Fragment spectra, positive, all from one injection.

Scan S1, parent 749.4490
120.081:100[C8H10N+] 174.128:33[C12H16N+] 721.454:31[C41H61N4O7+ (CO lost)] 305.186:30[C17H25N2O3+] 188.144:25[C13H18N+] 389.281:19[C23H37N2O3+] 359.234:15[C21H31N2O3+] 387.228:14[C22H31N2O4+] 274.144:10[C16H20NO3+] 242.211:7[C14H28NO2+] 105.070:7[C8H9+] 485.338:6[C29H45N2O4+] 333.181:6[C18H25N2O4+] 457.343:6[C28H45N2O3+] 386.269:5[C24H36NO3+] 574.388:5 234.149:5[C14H20NO2+] 202.123:5[C13H16NO+] 86.097:5[C5H12N+] 220.098:4[C12H14NO3+] 158.118:2 140.143:2
Result: Ion C42H61N4O8+, likely [M+H]+ of C42H60N4O8; structure open. Likely class: Peptidomimetics. Observed at 7.2 min.

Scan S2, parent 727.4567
133.065:100[C9H9O+] 203.143:80[C14H19O+] 147.117:55[C11H15+] 119.086:27[C9H11+] 173.133:19[C13H17+] 145.102:16[C11H13+] 215.143:15[C15H19O+] 107.086:14[C8H11+] 105.070:14[C8H9+] 159.117:14[C12H15+] 95.086:13[C7H11+] 197.133:12[C15H17+] 157.101:11[C12H13+] 187.149:11[C14H19+] 209.133:10[C16H17+] 143.086:10[C11H11+] 133.102:9[C10H13+] 185.132:9[C14H17+] 137.096:9[C9H13O+] 109.101:9[C8H13+] 201.127:9[C14H17O+] 81.070:8[C6H9+]
Result: Ion C46H63O7+, likely [M+H]+ of C46H62O7; structure open. Likely class: Prenol lipids. Observed at 7.7 min.

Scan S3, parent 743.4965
120.081:100[C8H10N+] 86.097:87[C5H12N+] 188.143:70[C13H18N+] 319.202:63[C18H27N2O3+] 715.501:50[C40H67N4O7+ (CO lost)] 154.159:37[C10H20N+] 369.311:27[C21H41N2O3+] 256.227:19[C15H30NO2+] 387.263:17[C23H35N2O3+] 415.260:16[C24H35N2O4+] 234.113:12[C13H16NO3+] 352.285:11[C21H38NO3+] 347.196:11[C19H27N2O4+] 465.369:11[C27H49N2O4+] 302.176:10[C18H24NO3+] 284.222:9[C16H30NO3+] 234.150:9[C14H20NO2+] 437.371:8[C21H49N4O5+] 440.749:6 274.183:6 200.165:6[C11H22NO2+] 83.027:5
Result: Ion C41H67N4O8+, likely [M+H]+ of C41H66N4O8; structure open. Likely class: Peptidomimetics. Observed at 8.0 min.

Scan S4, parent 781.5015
215.089:100[C8H16NaO5+] 589.400:18[C40H54NaO2+] 781.504:18[C48H70NaO7+ (precursor)] 105.070:4[C8H9+] 133.101:4 145.101:3 141.053:3 159.116:2 173.132:2 638.858:2 93.070:2 81.070:2 758.568:2
Result: Ion C48H70NaO7+, likely [M+Na]+ of C48H70O7; structure open. Likely class: Prenol lipids. Observed at 8.1 min.
Chance of each structure for C48H70O7 [M+Na]+: 0.43 Myxol 2'-(2,4-di-O-methyl-fucoside), COC1C(C)OC(OC(C=CC(C)=CC=CC(C)=CC=CC(C)=CC=CC=C(C)C=CC=C(C)C=CC2=C(C)CC(O)CC2(C)C)C(C)(C)O)C(OC)C1O; 0.57 other

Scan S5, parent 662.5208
311.222:100[C18H31O4+] 100.039:22[C4H6NO2+] 293.211:21[C18H29O3+] 328.248:20[C18H34NO4+] 310.237:18[C18H32NO3+] 626.499:17[C36H68NO7+ (2 H2O lost)] 292.226:17[C18H30NO2+] 644.507:17[C36H70NO8+ (H2O lost)] 95.086:16[C7H11+] 97.101:14[C7H13+] 275.201:12[C18H27O2+] 197.190:12[C13H25O+] 123.044:11[C7H7O2+] 83.086:10[C6H11+] 346.259:10[C18H36NO5+] 81.070:10[C6H9+] 109.101:10[C8H13+] 316.286:8[C18H38NO3+] 123.117:8[C9H15+] 222.221:7[C15H28N+] 130.050:7[C5H8NO3+] 608.491:7[C36H66NO6+ (3 H2O lost)]
Result: Ion C36H72NO9+, likely [M+H]+ of C36H71NO9; structure open. Observed at 8.3 min.

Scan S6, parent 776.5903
582.546:100[C36H72NO4+] 600.556:63[C36H74NO5+] 296.296:33[C19H38NO+] 564.536:26[C36H70NO3+] 282.279:26[C18H36NO+] 278.285:22[C19H36N+] 314.305:22[C19H40NO2+] 264.270:20[C18H34N+] 300.288:12 546.525:8[C36H68NO2+] 184.073:7 345.968:6 97.065:5[C6H9O+] 456.986:5 461.795:5 95.085:5[C7H11+] 279.268:4[C19H35O+]
Result: Ion C42H82NO11+, likely [M+H]+ of C42H81NO11; structure open. Observed at 9.1 min.

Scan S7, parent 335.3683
97.101:100[C7H13+] 83.086:65[C6H11+] 111.117:52[C8H15+] 85.102:23[C6H13+] 125.133:12[C9H17+] 81.070:4[C6H9+] 197.788:4
Result: Tentative composition C24H47+. Observed at 9.2 min.

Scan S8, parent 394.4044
97.101:100[C7H13+] 83.086:76[C6H11+] 111.117:60[C8H15+] 85.101:31[C6H13+] 125.133:18[C9H17+] 81.070:5[C6H9+] 139.148:5[C10H19+] 95.086:3 99.117:2 153.164:2
Result: Ion formula C26H52NO+; adduct and structure open. Observed at 9.2 min.

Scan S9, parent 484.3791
241.123:100[C16H17O2+] 187.076:28[C12H11O2+] 223.112:21[C16H15O+] 449.342:18[C31H45O2+ (H2O + NH3 lost)] 213.091:14[C14H13O2+] 226.099:12[C15H14O2+•] 199.075:10[C13H11O2+] 171.081:8[C12H11O+] 83.086:7[C6H11+] 181.101:7[C14H13+] 183.081:7[C13H11O+] 208.088:6 195.117:6[C15H15+] 211.112:6[C15H15O+] 253.123:6[C17H17O2+] 97.101:6[C7H13+] 225.128:5[C16H17O+] 235.112:5[C17H15O+] 147.044:5[C9H7O2+] 185.096:4[C13H13O+] 197.096:4 221.097:3
Result: Ion formula C31H50NO3+; adduct and structure open. Likely class: Prenol lipids. Observed at 9.8 min.

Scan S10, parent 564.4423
151.075:100[C9H11O2+] 95.086:39[C7H11+] 121.101:37[C9H13+] 81.070:26[C6H9+] 191.107:26[C12H15O2+] 133.101:22[C10H13+] 109.101:19[C8H13+] 119.085:18[C9H11+] 107.085:17[C8H11+] 135.117:17[C10H15+] 93.070:16[C7H9+] 147.117:13[C11H15+] 149.132:12[C11H17+] 159.117:12[C12H15+] 161.132:12[C12H17+] 163.148:11[C12H19+] 175.148:11[C13H19+] 203.106:11[C13H15O2+] 123.117:10[C9H15+] 189.091:10[C12H13O2+] 145.101:10[C11H13+] 275.200:9[C18H27O2+]
Result: Tentative composition C37H58NO3+. Observed at 10.4 min.

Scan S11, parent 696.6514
629.587:100[C42H77O3+ (CH9NO2 lost)] 95.086:36[C7H11+] 81.070:33[C6H9+] 135.117:33[C10H15+] 121.101:25[C9H13+] 611.576:25[C42H75O2+ (CH11NO3 lost)] 109.101:24[C8H13+] 593.564:23[C42H73O+] 93.070:20[C7H9+] 97.101:15[C7H13+] 107.086:15[C8H11+] 181.122:15[C11H17O2+] 83.086:14[C6H11+] 696.645:14[C43H86NO5+ (precursor)] 85.101:13[C6H13+] 153.127:12[C10H17O+] 307.262:12[C20H35O2+] 133.101:12[C10H13+] 145.101:11[C11H13+] 79.055:11[C6H7+] 123.117:9[C9H15+] 111.117:9[C8H15+]
Result: Ion C43H86NO5+, likely [M+NH4]+ of C43H82O5; structure open. Observed at 12.2 min.

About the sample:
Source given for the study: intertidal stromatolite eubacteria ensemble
MS platform: Q Exactive
Preparation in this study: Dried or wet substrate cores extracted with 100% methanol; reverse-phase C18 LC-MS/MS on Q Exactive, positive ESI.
Sample metadata: method: C18 reverse phase, positive ESI, Q Exactive; time: day 2; core depth: bottom; material: stromatolite substrate core; extract: methanol (100%); setting: Middle of pool
Data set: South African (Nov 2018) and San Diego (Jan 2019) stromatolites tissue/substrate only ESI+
